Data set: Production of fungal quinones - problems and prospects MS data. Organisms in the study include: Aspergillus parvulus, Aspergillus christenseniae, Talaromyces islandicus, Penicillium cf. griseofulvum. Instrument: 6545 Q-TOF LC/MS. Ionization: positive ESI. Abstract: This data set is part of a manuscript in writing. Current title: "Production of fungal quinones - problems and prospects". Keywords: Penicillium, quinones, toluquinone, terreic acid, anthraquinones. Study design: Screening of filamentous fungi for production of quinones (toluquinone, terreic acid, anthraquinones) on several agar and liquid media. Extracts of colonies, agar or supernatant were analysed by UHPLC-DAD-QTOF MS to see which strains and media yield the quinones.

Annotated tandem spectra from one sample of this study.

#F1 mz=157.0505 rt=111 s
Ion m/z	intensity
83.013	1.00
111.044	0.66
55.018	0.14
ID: Likely formula C7H8O4 ([M+H]+, ion C7H9O4+). Estimated probability 0.96.
Peak formulas, by exact mass: m/z 55.018 C3H3O+; m/z 83.013 C4H3O2+ (C3H6O2 lost); m/z 111.044 C6H7O2+ (CH2O2 lost)
Chance of each structure for C7H8O4 [M+H]+: Deoxypatulinic acid, O=C(O)CC1=COCCC1=O: 8%; 4,7-dioxohept-5-enoic acid, O=CC=CC(=O)CCC(=O)O: 5%; not listed: 87%

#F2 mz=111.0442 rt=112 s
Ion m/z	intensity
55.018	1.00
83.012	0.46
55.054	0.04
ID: Tentative composition C6H7O2+. Estimated probability 0.50.
Peak formulas, by exact mass: m/z 55.018 C3H3O+ (C3H4O lost); m/z 55.054 C4H7+ (C2O2 lost); m/z 83.012 C4H3O2+ (C2H4 lost)

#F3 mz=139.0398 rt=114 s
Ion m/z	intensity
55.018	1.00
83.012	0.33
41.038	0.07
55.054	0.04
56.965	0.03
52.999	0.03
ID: Ion formula C7H7O3+; adduct and structure open. Estimated probability 1.00.
Peak formulas, by exact mass: m/z 41.038 C3H5+ (C4H2O3 lost); m/z 55.018 C3H3O+ (C4H4O2 lost); m/z 83.012 C4H3O2+ (C3H4O lost)

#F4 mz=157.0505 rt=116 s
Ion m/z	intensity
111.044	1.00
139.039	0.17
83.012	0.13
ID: Likely formula C7H8O4 ([M+H]+, ion C7H9O4+). Estimated probability 0.99.
Peak formulas, by exact mass: m/z 83.012 C4H3O2+ (C3H6O2 lost); m/z 111.044 C6H7O2+ (CH2O2 lost); m/z 139.039 C7H7O3+ (H2O lost)
Chance of each structure for C7H8O4 [M+H]+: Deoxypatulinic acid, O=C(O)CC1=COCCC1=O: 24%; 4,7-dioxohept-5-enoic acid, O=CC=CC(=O)CCC(=O)O: 7%; not listed: 69%

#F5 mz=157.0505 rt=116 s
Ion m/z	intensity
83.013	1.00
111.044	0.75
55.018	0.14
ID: Likely formula C7H8O4 ([M+H]+, ion C7H9O4+). Estimated probability 0.96.
Peak formulas, by exact mass: m/z 55.018 C3H3O+; m/z 83.013 C4H3O2+ (C3H6O2 lost); m/z 111.044 C6H7O2+ (CH2O2 lost)
Chance of each structure for C7H8O4 [M+H]+: Deoxypatulinic acid, O=C(O)CC1=COCCC1=O: 8%; 4,7-dioxohept-5-enoic acid, O=CC=CC(=O)CCC(=O)O: 5%; not listed: 87%

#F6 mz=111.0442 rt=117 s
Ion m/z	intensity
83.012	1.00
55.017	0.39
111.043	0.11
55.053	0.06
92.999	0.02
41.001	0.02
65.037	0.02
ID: Tentative composition C6H7O2+. Estimated probability 0.50.
Peak formulas, by exact mass: m/z 55.017 C3H3O+ (C3H4O lost); m/z 55.053 C4H7+ (C2O2 lost); m/z 83.012 C4H3O2+ (C2H4 lost); m/z 111.043 precursor

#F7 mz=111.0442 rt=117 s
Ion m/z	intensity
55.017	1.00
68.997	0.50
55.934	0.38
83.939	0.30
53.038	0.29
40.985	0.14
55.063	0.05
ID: Likely formula C6H6O2 ([M+H]+, ion C6H7O2+). Estimated probability 0.96.
Peak formulas, by exact mass: m/z 53.038 C4H5+ (C2H2O2 lost); m/z 55.017 C3H3O+ (C3H4O lost); m/z 68.997 C3HO2+ (C3H6 lost)
Chance of each structure for C6H6O2 [M+H]+: 5-Methylfurfural, Cc1ccc(C=O)o1: 24%; 2-Acetylfuran, CC(=O)c1ccco1: 17%; 2-ethenoxyfuran, C=COc1ccco1: 7%; not listed: 52%

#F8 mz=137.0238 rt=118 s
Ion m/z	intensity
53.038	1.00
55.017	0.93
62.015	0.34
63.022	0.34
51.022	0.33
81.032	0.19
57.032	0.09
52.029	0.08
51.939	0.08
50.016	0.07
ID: Ion formula C7H5O3+; adduct and structure open. Estimated probability 1.00.
Peak formulas, by exact mass: m/z 51.022 C4H3+ (C3H2O3 lost); m/z 53.038 C4H5+ (C3O3 lost); m/z 55.017 C3H3O+ (C4H2O2 lost); m/z 63.022 C5H3+ (C2H2O3 lost); m/z 81.032 C5H5O+ (C2O2 lost)
